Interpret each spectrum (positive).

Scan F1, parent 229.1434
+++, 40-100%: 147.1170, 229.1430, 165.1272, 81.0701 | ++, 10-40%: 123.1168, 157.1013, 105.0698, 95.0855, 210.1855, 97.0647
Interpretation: C12H20O4, [M+H]+: FA 12:2;O2 or an isomer (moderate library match). Retention time: 4.0 min.
Peak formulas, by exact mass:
  m/z 229.1430 C12H21O4+ precursor
  m/z 165.1272 C11H17O+
  m/z 157.1013 C12H13+
  m/z 147.1170 C11H15+
  m/z 123.1168 C9H15+
  m/z 105.0698 C8H9+
  m/z 97.0647 C6H9O+
  m/z 95.0855 C7H11+
  m/z 81.0701 C6H9+

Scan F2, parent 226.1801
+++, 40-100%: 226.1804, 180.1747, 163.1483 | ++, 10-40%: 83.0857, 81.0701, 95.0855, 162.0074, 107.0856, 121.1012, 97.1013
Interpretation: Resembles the [M+H-H2O]+ spectrum of FA 13:1;O2 (m/z 227.1642); the precursor differs by +HN -O. Ion formula C13H24NO2+. The formula is firmer than the structure. Retention time: 4.4 min.
Peak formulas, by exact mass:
  m/z 226.1804 C13H24NO2+ precursor
  m/z 180.1747 C12H22N+
  m/z 163.1483 C12H19+
  m/z 121.1012 C9H13+
  m/z 107.0856 C8H11+
  m/z 97.1013 C7H13+
  m/z 95.0855 C7H11+
  m/z 83.0857 C6H11+
  m/z 81.0701 C6H9+

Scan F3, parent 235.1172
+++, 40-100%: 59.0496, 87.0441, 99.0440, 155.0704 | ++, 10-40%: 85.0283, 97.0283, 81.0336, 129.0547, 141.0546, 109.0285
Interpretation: Ion formula C10H19O6+; adduct and structure open. Retention time: 5.3 min.
Peak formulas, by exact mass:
  m/z 155.0704 C8H11O3+
  m/z 141.0546 C7H9O3+
  m/z 129.0547 C6H9O3+
  m/z 109.0285 C6H5O2+
  m/z 99.0440 C5H7O2+
  m/z 97.0283 C5H5O2+
  m/z 87.0441 C4H7O2+
  m/z 85.0283 C4H5O2+
  m/z 81.0336 C5H5O+
  m/z 59.0496 C3H7O+

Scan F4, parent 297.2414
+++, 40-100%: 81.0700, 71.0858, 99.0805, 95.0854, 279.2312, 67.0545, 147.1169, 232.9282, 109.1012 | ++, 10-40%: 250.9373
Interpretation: Ion formula C18H33O3+; adduct and structure open. Retention time: 5.4 min.
Peak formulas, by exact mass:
  m/z 279.2312 C18H31O2+
  m/z 147.1169 C11H15+
  m/z 109.1012 C8H13+
  m/z 99.0805 C6H11O+
  m/z 95.0854 C7H11+
  m/z 81.0700 C6H9+
  m/z 71.0858 C5H11+
  m/z 67.0545 C5H7+

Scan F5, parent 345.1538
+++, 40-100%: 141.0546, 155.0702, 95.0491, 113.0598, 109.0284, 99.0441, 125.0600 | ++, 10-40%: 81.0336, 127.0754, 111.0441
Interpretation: Ion formula C16H25O8+; adduct and structure open. Retention time: 5.1 min.
Peak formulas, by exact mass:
  m/z 155.0702 C8H11O3+
  m/z 141.0546 C7H9O3+
  m/z 127.0754 C7H11O2+
  m/z 125.0600 C7H9O2+
  m/z 113.0598 C6H9O2+
  m/z 111.0441 C6H7O2+
  m/z 109.0284 C6H5O2+
  m/z 99.0441 C5H7O2+
  m/z 95.0491 C6H7O+
  m/z 81.0336 C5H5O+

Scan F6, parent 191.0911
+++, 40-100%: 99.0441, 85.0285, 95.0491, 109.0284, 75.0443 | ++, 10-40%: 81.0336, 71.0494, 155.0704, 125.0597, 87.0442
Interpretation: Ion formula C8H15O5+; adduct and structure open. Retention time: 5.3 min.
Possible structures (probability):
  2,3-dimethoxy-6,8-dioxabicyclo[3.2.1]octan-4-ol, COC1C2COC(O2)C(O)C1OC as [M+H]+, p=0.10
  COCC1OC(O)C(OC)C(O)C1O as [M+H-H2O]+, p=0.09
  not listed, p=0.81
Peak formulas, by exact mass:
  m/z 155.0704 C8H11O3+
  m/z 125.0597 C7H9O2+
  m/z 109.0284 C6H5O2+
  m/z 99.0441 C5H7O2+
  m/z 95.0491 C6H7O+
  m/z 87.0442 C4H7O2+
  m/z 85.0285 C4H5O2+
  m/z 81.0336 C5H5O+
  m/z 75.0443 C3H7O2+
  m/z 71.0494 C4H7O+

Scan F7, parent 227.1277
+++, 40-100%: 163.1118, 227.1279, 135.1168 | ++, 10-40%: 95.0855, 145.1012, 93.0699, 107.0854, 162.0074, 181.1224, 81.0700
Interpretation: C12H19O4+; most likely C12H18O4 as [M+H]+. No structure assigned. Retention time: 3.9 min.
Peak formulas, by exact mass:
  m/z 227.1279 C12H19O4+ precursor
  m/z 181.1224 C11H17O2+
  m/z 163.1118 C11H15O+
  m/z 145.1012 C11H13+
  m/z 135.1168 C10H15+
  m/z 107.0854 C8H11+
  m/z 95.0855 C7H11+
  m/z 93.0699 C7H9+
  m/z 81.0700 C6H9+

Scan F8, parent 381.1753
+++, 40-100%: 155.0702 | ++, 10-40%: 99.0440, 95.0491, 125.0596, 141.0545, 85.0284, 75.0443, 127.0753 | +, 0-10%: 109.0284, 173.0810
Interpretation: Ion formula C16H29O10+; adduct and structure open. Retention time: 5.3 min.
Possible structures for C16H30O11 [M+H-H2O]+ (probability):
  COCC1OC(OC2C(COC)OC(O)C(OC)C2O)C(OC)C(O)C1O, p=0.30
  COCC1OC(OC2C(COC)OC(O)C(O)C2OC)C(O)C(OC)C1O, p=0.12
  not listed, p=0.58
Peak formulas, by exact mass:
  m/z 173.0810 C8H13O4+
  m/z 155.0702 C8H11O3+
  m/z 141.0545 C7H9O3+
  m/z 127.0753 C7H11O2+
  m/z 125.0596 C7H9O2+
  m/z 109.0284 C6H5O2+
  m/z 99.0440 C5H7O2+
  m/z 95.0491 C6H7O+
  m/z 85.0284 C4H5O2+
  m/z 75.0443 C3H7O2+

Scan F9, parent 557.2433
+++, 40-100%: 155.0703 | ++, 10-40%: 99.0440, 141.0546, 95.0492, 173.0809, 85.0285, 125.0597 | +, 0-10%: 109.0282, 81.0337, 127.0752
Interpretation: Ion formula C23H41O15+; adduct and structure open. Retention time: 4.9 min.
Peak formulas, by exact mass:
  m/z 173.0809 C8H13O4+
  m/z 155.0703 C8H11O3+
  m/z 141.0546 C7H9O3+
  m/z 127.0752 C7H11O2+
  m/z 125.0597 C7H9O2+
  m/z 109.0282 C6H5O2+
  m/z 99.0440 C5H7O2+
  m/z 95.0492 C6H7O+
  m/z 85.0285 C4H5O2+
  m/z 81.0337 C5H5O+

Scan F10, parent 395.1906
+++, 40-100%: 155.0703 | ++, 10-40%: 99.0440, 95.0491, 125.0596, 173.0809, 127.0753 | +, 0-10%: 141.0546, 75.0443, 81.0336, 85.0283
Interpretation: C17H31O10+; most likely C17H30O10 as [M+H]+. No structure assigned. Retention time: 4.9 min.
Possible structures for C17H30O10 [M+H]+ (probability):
  COCC1OC(OC2C3COC(O3)C(OC)C2OC)C(OC)C(OC)C1O (in silico), p=0.10
  COCC1OC(OC2C3COC(O3)C(O)C2OC)C(OC)C(OC)C1OC (in silico), p=0.03
  COCC1OC(OC2C=C(OC)C(O)OC2CO)C(OC)C(OC)C1OC, p=0.03
  COCC1OC(OC2C3COC(O3)C(OC)C2OC)C(O)C(OC)C1OC (in silico), p=0.03
  not listed, p=0.81
Peak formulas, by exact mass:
  m/z 173.0809 C8H13O4+
  m/z 155.0703 C8H11O3+
  m/z 141.0546 C7H9O3+
  m/z 127.0753 C7H11O2+
  m/z 125.0596 C7H9O2+
  m/z 99.0440 C5H7O2+
  m/z 95.0491 C6H7O+
  m/z 85.0283 C4H5O2+
  m/z 81.0336 C5H5O+
  m/z 75.0443 C3H7O2+

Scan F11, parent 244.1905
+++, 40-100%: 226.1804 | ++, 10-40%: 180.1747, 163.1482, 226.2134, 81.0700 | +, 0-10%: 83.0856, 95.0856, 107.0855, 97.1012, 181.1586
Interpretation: C13H26NO3+; most likely C13H25NO3 as [M+H]+. No structure assigned. Retention time: 4.4 min.
Possible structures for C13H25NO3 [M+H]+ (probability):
  13-amino-13-oxotridecanoic acid, NC(=O)CCCCCCCCCCCC(=O)O (in silico), p=0.21
  not listed, p=0.79
Peak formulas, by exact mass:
  m/z 226.1804 C13H24NO2+
  m/z 181.1586 C12H21O+
  m/z 180.1747 C12H22N+
  m/z 163.1482 C12H19+
  m/z 107.0855 C8H11+
  m/z 97.1012 C7H13+
  m/z 95.0856 C7H11+
  m/z 83.0856 C6H11+
  m/z 81.0700 C6H9+

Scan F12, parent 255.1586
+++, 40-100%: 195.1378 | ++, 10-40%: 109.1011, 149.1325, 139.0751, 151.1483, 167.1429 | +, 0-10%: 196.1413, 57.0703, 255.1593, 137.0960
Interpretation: C14H23O4+; most likely C14H22O4 as [M+H]+. No structure assigned. Retention time: 4.7 min.
Peak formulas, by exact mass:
  m/z 255.1593 C14H23O4+ precursor
  m/z 195.1378 C12H19O2+
  m/z 167.1429 C11H19O+
  m/z 151.1483 C11H19+
  m/z 149.1325 C11H17+
  m/z 139.0751 C8H11O2+
  m/z 137.0960 C9H13O+
  m/z 109.1011 C8H13+
  m/z 57.0703 C4H9+

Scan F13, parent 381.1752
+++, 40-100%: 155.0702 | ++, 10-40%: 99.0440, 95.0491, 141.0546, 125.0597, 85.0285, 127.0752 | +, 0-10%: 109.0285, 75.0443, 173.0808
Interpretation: Ion formula C16H29O10+; adduct and structure open. Retention time: 4.8 min.
Possible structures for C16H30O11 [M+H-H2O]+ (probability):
  COCC1OC(OC2C(COC)OC(O)C(OC)C2O)C(OC)C(O)C1O, p=0.30
  COCC1OC(OC2C(COC)OC(O)C(O)C2OC)C(O)C(OC)C1O, p=0.12
  not listed, p=0.58
Peak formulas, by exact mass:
  m/z 173.0808 C8H13O4+
  m/z 155.0702 C8H11O3+
  m/z 141.0546 C7H9O3+
  m/z 127.0752 C7H11O2+
  m/z 125.0597 C7H9O2+
  m/z 109.0285 C6H5O2+
  m/z 99.0440 C5H7O2+
  m/z 95.0491 C6H7O+
  m/z 85.0285 C4H5O2+
  m/z 75.0443 C3H7O2+

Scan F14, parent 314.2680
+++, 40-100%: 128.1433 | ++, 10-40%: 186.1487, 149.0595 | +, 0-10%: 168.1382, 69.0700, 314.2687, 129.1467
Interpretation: Ion formula C18H36NO3+; adduct and structure open. Retention time: 4.5 min.
Peak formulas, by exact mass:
  m/z 314.2687 C18H36NO3+ precursor
  m/z 186.1487 C10H20NO2+
  m/z 168.1382 C10H18NO+
  m/z 128.1433 C8H18N+
  m/z 69.0700 C5H9+

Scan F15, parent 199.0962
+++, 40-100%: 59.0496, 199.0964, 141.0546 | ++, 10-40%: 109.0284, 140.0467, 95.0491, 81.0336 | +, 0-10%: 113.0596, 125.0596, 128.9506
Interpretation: Ion formula C10H15O4+; adduct and structure open. Retention time: 5.3 min.
Peak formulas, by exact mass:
  m/z 199.0964 C10H15O4+ precursor
  m/z 141.0546 C7H9O3+
  m/z 140.0467 C7H8O3+•
  m/z 125.0596 C7H9O2+
  m/z 113.0596 C6H9O2+
  m/z 109.0284 C6H5O2+
  m/z 95.0491 C6H7O+
  m/z 81.0336 C5H5O+
  m/z 59.0496 C3H7O+

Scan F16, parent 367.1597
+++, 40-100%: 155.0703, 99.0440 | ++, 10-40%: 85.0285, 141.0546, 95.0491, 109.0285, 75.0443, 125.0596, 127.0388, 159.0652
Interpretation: Ion formula probably C15H27O10+. Retention time: 5.0 min.
Peak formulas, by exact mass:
  m/z 159.0652 C7H11O4+
  m/z 155.0703 C8H11O3+
  m/z 141.0546 C7H9O3+
  m/z 127.0388 C6H7O3+
  m/z 125.0596 C7H9O2+
  m/z 109.0285 C6H5O2+
  m/z 99.0440 C5H7O2+
  m/z 95.0491 C6H7O+
  m/z 85.0285 C4H5O2+
  m/z 75.0443 C3H7O2+

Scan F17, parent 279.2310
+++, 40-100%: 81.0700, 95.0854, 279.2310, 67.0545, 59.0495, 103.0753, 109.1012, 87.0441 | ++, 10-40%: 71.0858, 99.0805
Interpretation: Ion formula C18H31O2+; adduct and structure open. Retention time: 5.4 min.
Peak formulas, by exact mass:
  m/z 279.2310 C18H31O2+ precursor
  m/z 109.1012 C8H13+
  m/z 103.0753 C5H11O2+
  m/z 99.0805 C6H11O+
  m/z 95.0854 C7H11+
  m/z 87.0441 C4H7O2+
  m/z 81.0700 C6H9+
  m/z 71.0858 C5H11+
  m/z 67.0545 C5H7+
  m/z 59.0495 C3H7O+

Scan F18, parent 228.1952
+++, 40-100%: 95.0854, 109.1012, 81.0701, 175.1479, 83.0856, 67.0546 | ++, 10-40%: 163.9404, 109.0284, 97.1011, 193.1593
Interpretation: Ion formula C13H26NO2+; adduct and structure open. Retention time: 4.7 min.
Peak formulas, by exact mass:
  m/z 193.1593 C13H21O+
  m/z 175.1479 C13H19+
  m/z 109.1012 C8H13+
  m/z 97.1011 C7H13+
  m/z 95.0854 C7H11+
  m/z 83.0856 C6H11+
  m/z 81.0701 C6H9+
  m/z 67.0546 C5H7+

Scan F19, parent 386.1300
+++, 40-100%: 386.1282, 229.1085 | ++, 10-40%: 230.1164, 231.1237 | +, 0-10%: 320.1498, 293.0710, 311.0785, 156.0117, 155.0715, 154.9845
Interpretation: C18H20N5O3S+; most likely C18H19N5O3S as [M+H]+. No structure assigned. Retention time: 5.1 min.
Possible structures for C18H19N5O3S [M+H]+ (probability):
  Nc1ccc(S(=O)(=O)Nc2nc3ccccc3nc2N2CCOCC2)cc1, p=0.11
  not listed, p=0.89
Peak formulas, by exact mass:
  m/z 386.1282 C18H20N5O3S+ precursor
  m/z 320.1498 C18H18N5O+
  m/z 293.0710 C12H13N4O3S+
  m/z 231.1237 C12H15N4O+
  m/z 230.1164 C12H14N4O+•
  m/z 229.1085 C12H13N4O+
  m/z 156.0117 C6H6NO2S+

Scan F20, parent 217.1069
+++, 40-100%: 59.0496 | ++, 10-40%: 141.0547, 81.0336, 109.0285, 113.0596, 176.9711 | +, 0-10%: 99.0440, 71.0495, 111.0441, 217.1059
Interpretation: Ion formula C10H17O5+; adduct and structure open. Retention time: 5.0 min.
Peak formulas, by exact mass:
  m/z 217.1059 C10H17O5+ precursor
  m/z 141.0547 C7H9O3+
  m/z 113.0596 C6H9O2+
  m/z 111.0441 C6H7O2+
  m/z 109.0285 C6H5O2+
  m/z 99.0440 C5H7O2+
  m/z 81.0336 C5H5O+
  m/z 71.0495 C4H7O+
  m/z 59.0496 C3H7O+

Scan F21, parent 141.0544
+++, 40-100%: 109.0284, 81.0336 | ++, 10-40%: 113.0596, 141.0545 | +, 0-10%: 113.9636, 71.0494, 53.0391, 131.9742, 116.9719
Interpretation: Ion formula C7H9O3+; adduct and structure open. Retention time: 5.4 min.
Peak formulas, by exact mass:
  m/z 141.0545 C7H9O3+ precursor
  m/z 113.0596 C6H9O2+
  m/z 109.0284 C6H5O2+
  m/z 81.0336 C5H5O+
  m/z 71.0494 C4H7O+
  m/z 53.0391 C4H5+

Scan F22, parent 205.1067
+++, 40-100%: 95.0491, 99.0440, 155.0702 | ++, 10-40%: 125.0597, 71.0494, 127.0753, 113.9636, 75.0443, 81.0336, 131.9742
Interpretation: Ion formula C9H17O5+; adduct and structure open. Retention time: 5.4 min.
Peak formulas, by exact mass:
  m/z 155.0702 C8H11O3+
  m/z 127.0753 C7H11O2+
  m/z 125.0597 C7H9O2+
  m/z 99.0440 C5H7O2+
  m/z 95.0491 C6H7O+
  m/z 81.0336 C5H5O+
  m/z 75.0443 C3H7O2+
  m/z 71.0494 C4H7O+

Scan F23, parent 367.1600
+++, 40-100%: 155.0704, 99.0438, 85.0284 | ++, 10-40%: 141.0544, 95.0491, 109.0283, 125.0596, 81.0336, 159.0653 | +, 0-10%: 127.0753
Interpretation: Ion formula probably C15H27O10+. Retention time: 4.5 min.
Peak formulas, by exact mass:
  m/z 159.0653 C7H11O4+
  m/z 155.0704 C8H11O3+
  m/z 141.0544 C7H9O3+
  m/z 127.0753 C7H11O2+
  m/z 125.0596 C7H9O2+
  m/z 109.0283 C6H5O2+
  m/z 99.0438 C5H7O2+
  m/z 95.0491 C6H7O+
  m/z 85.0284 C4H5O2+
  m/z 81.0336 C5H5O+

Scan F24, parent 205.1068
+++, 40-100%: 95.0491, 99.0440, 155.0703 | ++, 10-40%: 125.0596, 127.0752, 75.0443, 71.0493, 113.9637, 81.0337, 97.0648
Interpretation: Ion formula C9H17O5+; adduct and structure open. Retention time: 4.9 min.
Peak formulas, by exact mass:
  m/z 155.0703 C8H11O3+
  m/z 127.0752 C7H11O2+
  m/z 125.0596 C7H9O2+
  m/z 99.0440 C5H7O2+
  m/z 97.0648 C6H9O+
  m/z 95.0491 C6H7O+
  m/z 81.0337 C5H5O+
  m/z 75.0443 C3H7O2+
  m/z 71.0493 C4H7O+

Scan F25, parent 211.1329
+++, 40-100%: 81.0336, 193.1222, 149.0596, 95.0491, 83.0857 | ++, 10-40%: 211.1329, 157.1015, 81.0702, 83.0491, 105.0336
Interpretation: C12H19O3+; most likely C12H18O3 as [M+H]+. No structure assigned. Retention time: 4.6 min.
Possible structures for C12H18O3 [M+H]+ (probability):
  2-furan-octanoic acid, O=C(O)CCCCCCCc1ccco1, p=0.11
  not listed, p=0.89
Peak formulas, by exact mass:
  m/z 211.1329 C12H19O3+ precursor
  m/z 193.1222 C12H17O2+
  m/z 157.1015 C12H13+
  m/z 149.0596 C9H9O2+
  m/z 105.0336 C7H5O+
  m/z 95.0491 C6H7O+
  m/z 83.0857 C6H11+
  m/z 83.0491 C5H7O+
  m/z 81.0702 C6H9+
  m/z 81.0336 C5H5O+

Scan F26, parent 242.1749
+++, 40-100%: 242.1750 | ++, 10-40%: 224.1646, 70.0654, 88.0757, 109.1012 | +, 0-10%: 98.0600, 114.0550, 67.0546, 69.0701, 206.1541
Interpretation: Ion formula C13H24NO3+; adduct and structure open. Retention time: 3.9 min.
Peak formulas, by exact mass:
  m/z 242.1750 C13H24NO3+ precursor
  m/z 224.1646 C13H22NO2+
  m/z 206.1541 C13H20NO+
  m/z 114.0550 C5H8NO2+
  m/z 109.1012 C8H13+
  m/z 98.0600 C5H8NO+
  m/z 88.0757 C4H10NO+
  m/z 70.0654 C4H8N+
  m/z 69.0701 C5H9+
  m/z 67.0546 C5H7+

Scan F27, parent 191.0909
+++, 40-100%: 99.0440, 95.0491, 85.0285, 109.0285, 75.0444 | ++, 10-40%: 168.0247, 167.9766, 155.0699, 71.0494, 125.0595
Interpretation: Ion formula C8H15O5+; adduct and structure open. Retention time: 4.8 min.
Possible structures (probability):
  COCC1OC(O)C(OC)C(O)C1O as [M+H-H2O]+, p=0.06
  2,4-dimethoxy-6,8-dioxabicyclo[3.2.1]octan-3-ol, COC1C2COC(O2)C(OC)C1O as [M+H]+, p=0.03
  3,6-di-O-methyl-glucose, COCC1OC(O)C(O)C(OC)C1O as [M+H-H2O]+, p=0.03
  not listed, p=0.88
Peak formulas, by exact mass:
  m/z 155.0699 C8H11O3+
  m/z 125.0595 C7H9O2+
  m/z 109.0285 C6H5O2+
  m/z 99.0440 C5H7O2+
  m/z 95.0491 C6H7O+
  m/z 85.0285 C4H5O2+
  m/z 75.0444 C3H7O2+
  m/z 71.0494 C4H7O+

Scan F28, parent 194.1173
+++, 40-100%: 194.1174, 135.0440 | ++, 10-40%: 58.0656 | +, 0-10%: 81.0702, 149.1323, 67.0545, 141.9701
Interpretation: Ion formula C11H16NO2+; adduct and structure open. Retention time: 4.7 min.
Possible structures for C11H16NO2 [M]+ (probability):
  (4-carboxyphenyl)methyl-trimethylazanium, C[N+](C)(C)Cc1ccc(C(=O)O)cc1, p=0.30
  not listed, p=0.70
Peak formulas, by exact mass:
  m/z 194.1174 C11H16NO2+ precursor
  m/z 135.0440 C8H7O2+
  m/z 81.0702 C6H9+
  m/z 67.0545 C5H7+
  m/z 58.0656 C3H8N+

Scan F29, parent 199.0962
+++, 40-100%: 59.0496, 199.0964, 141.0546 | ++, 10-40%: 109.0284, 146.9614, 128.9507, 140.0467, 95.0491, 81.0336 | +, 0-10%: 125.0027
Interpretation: Ion formula C10H15O4+; adduct and structure open. Retention time: 4.8 min.
Peak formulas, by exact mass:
  m/z 199.0964 C10H15O4+ precursor
  m/z 141.0546 C7H9O3+
  m/z 140.0467 C7H8O3+•
  m/z 109.0284 C6H5O2+
  m/z 95.0491 C6H7O+
  m/z 81.0336 C5H5O+
  m/z 59.0496 C3H7O+

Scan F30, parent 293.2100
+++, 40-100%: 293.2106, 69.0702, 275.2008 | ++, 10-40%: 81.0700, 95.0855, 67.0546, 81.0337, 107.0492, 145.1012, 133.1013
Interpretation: Ion formula C18H29O3+; adduct and structure open. Retention time: 5.1 min.
Peak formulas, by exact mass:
  m/z 293.2106 C18H29O3+ precursor
  m/z 275.2008 C18H27O2+
  m/z 145.1012 C11H13+
  m/z 133.1013 C10H13+
  m/z 107.0492 C7H7O+
  m/z 95.0855 C7H11+
  m/z 81.0700 C6H9+
  m/z 81.0337 C5H5O+
  m/z 69.0702 C5H9+
  m/z 67.0546 C5H7+

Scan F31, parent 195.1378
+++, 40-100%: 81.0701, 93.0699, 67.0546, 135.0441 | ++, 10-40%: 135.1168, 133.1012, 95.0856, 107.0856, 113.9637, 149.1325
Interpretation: Ion formula C12H19O2+; adduct and structure open. Retention time: 4.4 min.
Peak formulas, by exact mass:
  m/z 149.1325 C11H17+
  m/z 135.1168 C10H15+
  m/z 133.1012 C10H13+
  m/z 107.0856 C8H11+
  m/z 95.0856 C7H11+
  m/z 93.0699 C7H9+
  m/z 81.0701 C6H9+
  m/z 67.0546 C5H7+

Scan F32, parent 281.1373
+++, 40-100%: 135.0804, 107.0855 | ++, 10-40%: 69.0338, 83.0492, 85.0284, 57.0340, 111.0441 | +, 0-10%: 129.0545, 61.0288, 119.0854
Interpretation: Ion formula C15H21O5+; adduct and structure open. Retention time: 5.5 min.
Possible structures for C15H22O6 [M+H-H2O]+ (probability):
  Cc1ccc(C2OC(CO)C(O)C(C(O)CO)O2)cc1C, p=0.27
  Cc1ccc(C2OCC(O)C(C(O)C(O)CO)O2)cc1C, p=0.09
  Cc1ccc(C2OCC(O)C(C(O)C(O)CO)O2)c(C)c1, p=0.07
  not listed, p=0.57
Peak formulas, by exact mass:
  m/z 135.0804 C9H11O+
  m/z 129.0545 C6H9O3+
  m/z 119.0854 C9H11+
  m/z 111.0441 C6H7O2+
  m/z 107.0855 C8H11+
  m/z 85.0284 C4H5O2+
  m/z 83.0492 C5H7O+
  m/z 69.0338 C4H5O+
  m/z 61.0288 C2H5O2+
  m/z 57.0340 C3H5O+

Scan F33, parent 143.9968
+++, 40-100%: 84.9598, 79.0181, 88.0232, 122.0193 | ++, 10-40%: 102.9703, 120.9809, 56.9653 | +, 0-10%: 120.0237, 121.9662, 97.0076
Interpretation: Not annotated. Retention time: 3.6 min.

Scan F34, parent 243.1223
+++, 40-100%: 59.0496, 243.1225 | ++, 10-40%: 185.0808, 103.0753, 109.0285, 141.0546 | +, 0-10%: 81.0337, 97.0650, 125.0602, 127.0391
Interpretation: Ion formula C12H19O5+; adduct and structure open. Retention time: 5.3 min.
Peak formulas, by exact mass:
  m/z 243.1225 C12H19O5+ precursor
  m/z 185.0808 C9H13O4+
  m/z 141.0546 C7H9O3+
  m/z 127.0391 C6H7O3+
  m/z 125.0602 C7H9O2+
  m/z 109.0285 C6H5O2+
  m/z 103.0753 C5H11O2+
  m/z 97.0650 C6H9O+
  m/z 81.0337 C5H5O+
  m/z 59.0496 C3H7O+

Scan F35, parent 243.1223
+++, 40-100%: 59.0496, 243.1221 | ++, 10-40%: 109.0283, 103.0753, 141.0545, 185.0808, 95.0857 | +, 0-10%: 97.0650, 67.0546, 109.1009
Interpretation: Ion formula C12H19O5+; adduct and structure open. Retention time: 4.8 min.
Peak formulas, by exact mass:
  m/z 243.1221 C12H19O5+ precursor
  m/z 185.0808 C9H13O4+
  m/z 141.0545 C7H9O3+
  m/z 109.1009 C8H13+
  m/z 109.0283 C6H5O2+
  m/z 103.0753 C5H11O2+
  m/z 97.0650 C6H9O+
  m/z 95.0857 C7H11+
  m/z 67.0546 C5H7+
  m/z 59.0496 C3H7O+

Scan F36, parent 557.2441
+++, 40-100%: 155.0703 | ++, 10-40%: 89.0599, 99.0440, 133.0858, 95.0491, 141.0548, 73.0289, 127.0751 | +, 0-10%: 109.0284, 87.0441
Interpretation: Ion formula probably C23H41O15+. Retention time: 4.4 min.
Peak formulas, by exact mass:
  m/z 155.0703 C8H11O3+
  m/z 141.0548 C7H9O3+
  m/z 133.0858 C6H13O3+
  m/z 127.0751 C7H11O2+
  m/z 109.0284 C6H5O2+
  m/z 99.0440 C5H7O2+
  m/z 95.0491 C6H7O+
  m/z 89.0599 C4H9O2+
  m/z 87.0441 C4H7O2+
  m/z 73.0289 C3H5O2+

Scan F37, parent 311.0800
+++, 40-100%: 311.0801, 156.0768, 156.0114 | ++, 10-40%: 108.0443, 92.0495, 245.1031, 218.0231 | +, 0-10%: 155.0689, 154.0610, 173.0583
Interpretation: Level 2: Sulfadimethoxine | C12H14N4O4S | [M+H]+ | COc1cc(NS(=O)(=O)c2ccc(N)cc2)nc(OC)n1 The isomer Sulfadoxine (COc1ncnc(NS(=O)(=O)c2ccc(N)cc2)c1OC) fits about as well. Retention time: 3.6 min.
Peak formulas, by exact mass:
  m/z 311.0801 C12H15N4O4S+ precursor
  m/z 245.1031 C12H13N4O2+
  m/z 218.0231 C6H8N3O4S+
  m/z 156.0768 C6H10N3O2+
  m/z 156.0114 C6H6NO2S+
  m/z 154.0610 C6H8N3O2+
  m/z 108.0443 C6H6NO+
  m/z 92.0495 C6H6N+

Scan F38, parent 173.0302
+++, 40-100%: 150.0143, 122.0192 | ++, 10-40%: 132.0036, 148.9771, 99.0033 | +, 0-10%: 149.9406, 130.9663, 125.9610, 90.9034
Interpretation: Not annotated. Retention time: 4.2 min.

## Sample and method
Sample origin: Homo sapiens
Acquired on: Q Exactive
Preparation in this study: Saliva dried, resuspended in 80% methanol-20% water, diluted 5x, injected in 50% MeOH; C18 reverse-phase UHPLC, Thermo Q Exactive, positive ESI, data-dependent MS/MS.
Sample: extract: 80% methanol; material: saliva; time: waking
Dataset: SEED - Saliva Dataset
